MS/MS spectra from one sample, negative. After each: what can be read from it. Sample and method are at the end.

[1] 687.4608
(687.461 m/z, 100) C37H68O9P- (precursor)
(391.226 m/z, 21) C19H36O6P-
(295.228 m/z, 11) C18H31O3-
(255.233 m/z, 60) C16H31O2-
(152.996 m/z, 32) C3H6O5P-
(78.959 m/z, 27) O3P-
(61.988 m/z, 11)
What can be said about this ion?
The ion is C37H68O9P-. Likely class: Glycerophospholipids. Confidence 0.99.

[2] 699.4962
(699.497 m/z, 100) C39H72O8P- (precursor)
(419.256 m/z, 22) C21H40O6P-
(283.264 m/z, 50) C18H35O2-
(281.248 m/z, 20) C18H33O2-
(279.233 m/z, 25) C18H31O2-
(152.996 m/z, 38) C3H6O5P-
(78.959 m/z, 29) O3P-
Annotation?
[M-H]- of PA 36:2, C39H73O8P (rule-based lipid annotation).

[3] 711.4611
(711.462 m/z, 100) C39H68O9P- (precursor)
(431.220 m/z, 25) C21H36O7P-
(415.226 m/z, 18) C21H36O6P-
(295.229 m/z, 17) C18H31O3-
(279.233 m/z, 43) C18H31O2-
(152.996 m/z, 52) C3H6O5P-
Which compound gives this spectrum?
The ion is C39H68O9P-. Likely class: Glycerophospholipids. Confidence 1.00.

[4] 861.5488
(861.550 m/z, 100) C45H82O13P- (precursor)
(283.264 m/z, 23) C18H35O2-
(279.233 m/z, 23) C18H31O2-
(241.012 m/z, 14) C6H10O8P-
(152.996 m/z, 7) C3H6O5P-
(78.959 m/z, 12) O3P-
What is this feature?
Head-group and chain ions give phosphatidylinositol: PI 18:0_18:2, C45H83O13P, [M-H]-.

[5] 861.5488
(861.551 m/z, 100) C45H82O13P- (precursor)
(283.264 m/z, 18) C18H35O2-
(279.233 m/z, 17) C18H31O2-
(241.012 m/z, 11) C6H10O8P-
(152.996 m/z, 6) C3H6O5P-
(78.959 m/z, 9) O3P-
Best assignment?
Level 3: PI 18:0_18:2 | C45H83O13P | [M-H]-.

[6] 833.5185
(833.519 m/z, 80) C43H78O13P- (precursor)
(279.233 m/z, 23) C18H31O2-
(255.233 m/z, 36) C16H31O2-
(241.012 m/z, 21) C6H10O8P-
(152.996 m/z, 20) C3H6O5P-
(96.970 m/z, 21) H2O4P-
(78.959 m/z, 100) O3P-
Which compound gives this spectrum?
Head-group and chain ions give phosphatidylinositol: PI 16:0_18:2, C43H79O13P, [M-H]-.

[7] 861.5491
(861.551 m/z, 74) C45H82O13P- (precursor)
(283.264 m/z, 26) C18H35O2-
(279.233 m/z, 19) C18H31O2-
(241.012 m/z, 21) C6H10O8P-
(152.996 m/z, 19) C3H6O5P-
(96.970 m/z, 19) H2O4P-
(78.959 m/z, 100) O3P-
What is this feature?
Level 3: PI 18:0_18:2 | C45H83O13P | [M-H]-.

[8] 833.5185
(833.519 m/z, 100) C43H78O13P- (precursor)
(553.278 m/z, 2) C25H46O11P-
(391.226 m/z, 3) C19H36O6P-
(279.233 m/z, 19) C18H31O2-
(259.022 m/z, 1) C6H12O9P-
(255.233 m/z, 20) C16H31O2-
(241.012 m/z, 11) C6H10O8P-
(223.001 m/z, 2) C6H8O7P-
(152.996 m/z, 5) C3H6O5P-
(96.970 m/z, 2) H2O4P-
(78.959 m/z, 9) O3P-
Best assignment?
[M-H]- of PI 16:0_18:2, C43H79O13P (rule-based lipid annotation).

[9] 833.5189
(833.520 m/z, 100) C43H78O13P- (precursor)
(553.279 m/z, 3) C25H46O11P-
(391.226 m/z, 3) C19H36O6P-
(297.038 m/z, 1) C9H14O9P-
(279.233 m/z, 23) C18H31O2-
(259.023 m/z, 1) C6H12O9P-
(255.233 m/z, 23) C16H31O2-
(241.012 m/z, 13) C6H10O8P-
(223.001 m/z, 3) C6H8O7P-
(152.996 m/z, 6) C3H6O5P-
(96.969 m/z, 3) H2O4P-
(78.959 m/z, 10) O3P-
What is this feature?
Fragments are those of a phosphatidylinositol. Mass fits PI 16:0_18:2, C43H79O13P, as [M-H]-.

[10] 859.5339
(859.536 m/z, 100) C45H80O13P- (precursor)
(281.249 m/z, 13) C18H33O2-
(279.233 m/z, 13) C18H31O2-
(241.012 m/z, 7) C6H10O8P-
(223.001 m/z, 2) C6H8O7P-
(152.996 m/z, 3) C3H6O5P-
Which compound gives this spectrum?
Level 3: PI 18:1_18:2 | C45H81O13P | [M-H]-.

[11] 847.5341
(847.535 m/z, 100) C44H80O13P- (precursor)
(405.241 m/z, 4) C20H38O6P-
(279.233 m/z, 23) C18H31O2-
(269.249 m/z, 25) C17H33O2-
(241.012 m/z, 15) C6H10O8P-
(152.996 m/z, 7) C3H6O5P-
(96.970 m/z, 4) H2O4P-
(78.959 m/z, 12) O3P-
Identity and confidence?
PI 17:0_18:2, C44H81O13P, [M-H]-; phosphatidylinositol by its class-specific fragments.

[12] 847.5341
(847.535 m/z, 100) C44H80O13P- (precursor)
(405.242 m/z, 4) C20H38O6P-
(279.233 m/z, 18) C18H31O2-
(269.249 m/z, 20) C17H33O2-
(241.012 m/z, 12) C6H10O8P-
(152.996 m/z, 6) C3H6O5P-
(78.959 m/z, 9) O3P-
Best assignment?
Lipid: PI 17:0_18:2 (C44H81O13P, [M-H]-).

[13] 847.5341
(847.535 m/z, 100) C44H80O13P- (precursor)
(405.242 m/z, 4) C20H38O6P-
(279.233 m/z, 20) C18H31O2-
(269.249 m/z, 20) C17H33O2-
(241.012 m/z, 12) C6H10O8P-
(152.996 m/z, 6) C3H6O5P-
(78.959 m/z, 10) O3P-
What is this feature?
Fragments are those of a phosphatidylinositol. Mass fits PI 17:0_18:2, C44H81O13P, as [M-H]-. Chain lengths come from the fragments; sn-positions and double-bond positions are open.

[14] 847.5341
(847.535 m/z, 100) C44H80O13P- (precursor)
(405.241 m/z, 5) C20H38O6P-
(279.233 m/z, 23) C18H31O2-
(269.249 m/z, 25) C17H33O2-
(241.012 m/z, 15) C6H10O8P-
(152.996 m/z, 7) C3H6O5P-
(78.959 m/z, 14) O3P-
What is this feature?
Level 3: PI 17:0_18:2 | C44H81O13P | [M-H]-. Chain lengths come from the fragments; sn-positions and double-bond positions are open.

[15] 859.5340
(859.536 m/z, 100) C45H80O13P- (precursor)
(281.249 m/z, 14) C18H33O2-
(279.233 m/z, 13) C18H31O2-
(241.012 m/z, 7) C6H10O8P-
(223.001 m/z, 2) C6H8O7P-
(152.996 m/z, 4) C3H6O5P-
What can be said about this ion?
Fragments are those of a phosphatidylinositol. Mass fits PI 18:1_18:2, C45H81O13P, as [M-H]-.

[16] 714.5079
(714.510 m/z, 92) C39H73NO8P- (precursor)
(452.278 m/z, 4) C21H43NO7P-
(279.233 m/z, 100) C18H31O2-
(255.233 m/z, 35) C16H31O2-
Which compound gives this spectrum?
Level 3: PE 16:0_18:2 | C39H74NO8P | [M-H]-. Double-bond positions are not determined.

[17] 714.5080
(714.505 m/z, 100) C39H73NO8P- (precursor)
(280.236 m/z, 5)
(279.233 m/z, 61) C18H31O2-
(255.233 m/z, 21) C16H31O2-
(152.996 m/z, 3) C3H6O5P-
Annotation?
Likely formula C39H74NO8P ([M-H]-, ion C39H73NO8P-). Likely class: Glycerophospholipids. Confidence 1.00.

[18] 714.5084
(714.511 m/z, 100) C39H73NO8P- (precursor)
(452.278 m/z, 3) C21H43NO7P-
(279.233 m/z, 67) C18H31O2-
(255.233 m/z, 23) C16H31O2-
Identity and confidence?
Likely formula C39H74NO8P ([M-H]-, ion C39H73NO8P-). Likely class: Glycerophospholipids. Confidence 0.98.

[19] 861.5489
(861.550 m/z, 100) C45H82O13P- (precursor)
(283.264 m/z, 21) C18H35O2-
(281.249 m/z, 7) C18H33O2-
(279.233 m/z, 19) C18H31O2-
(241.012 m/z, 14) C6H10O8P-
(152.996 m/z, 7) C3H6O5P-
(78.959 m/z, 12) O3P-
What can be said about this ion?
Level 3: PI 36:2 | C45H83O13P | [M-H]-. Only the total of carbons and double bonds is known.

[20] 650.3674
(650.368 m/z, 100) C31H57NO11P- (precursor)
(394.127 m/z, 4) C15H25NO9P-
(323.091 m/z, 1) C12H20O8P-
(255.233 m/z, 7) C16H31O2-
(187.098 m/z, 34) C9H15O4-
(168.007 m/z, 2) C3H7NO5P-
(152.996 m/z, 3) C3H6O5P-
(125.097 m/z, 24) C8H13O-
(78.959 m/z, 4) O3P-
What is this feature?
Likely formula C31H58NO11P ([M-H]-, ion C31H57NO11P-). Likely class: Glycerophospholipids. Confidence 0.99.
Possible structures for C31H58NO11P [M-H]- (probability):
  CCCCCCCCCCCCCCCC(=O)OCC(COP(=O)(O)OCCNC=O)OC(=O)CCCCCCCC(=O)O (in silico), p=19%
  something else, p=81%
